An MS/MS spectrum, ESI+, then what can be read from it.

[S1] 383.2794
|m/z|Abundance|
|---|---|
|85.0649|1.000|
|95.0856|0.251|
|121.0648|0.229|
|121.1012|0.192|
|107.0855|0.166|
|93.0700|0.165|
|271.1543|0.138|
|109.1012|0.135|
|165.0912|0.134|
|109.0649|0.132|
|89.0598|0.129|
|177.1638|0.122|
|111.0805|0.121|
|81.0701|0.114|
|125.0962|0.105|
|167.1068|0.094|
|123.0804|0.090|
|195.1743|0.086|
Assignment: The ion is C22H39O5+. Confidence 1.00. Retention 631 s.
Peaks:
  81.0701 C6H9+
  85.0649 C5H9O+
  93.0700 C7H9+
  95.0856 C7H11+
  107.0855 C8H11+
  109.0649 C7H9O+
  109.1012 C8H13+
  111.0805 C7H11O+
  177.1638 C13H21+
  195.1743 C13H23O+
  271.1543 C14H23O5+

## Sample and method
Source given for the study: environmental samples
Instrument: Q Exactive
Study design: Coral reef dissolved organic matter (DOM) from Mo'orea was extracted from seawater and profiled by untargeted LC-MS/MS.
Material: seawater DOM (PPL extract)
Setting: coral reef, Mo'orea
Method: Q Exactive LC-MS/MS, PPL extract
Title: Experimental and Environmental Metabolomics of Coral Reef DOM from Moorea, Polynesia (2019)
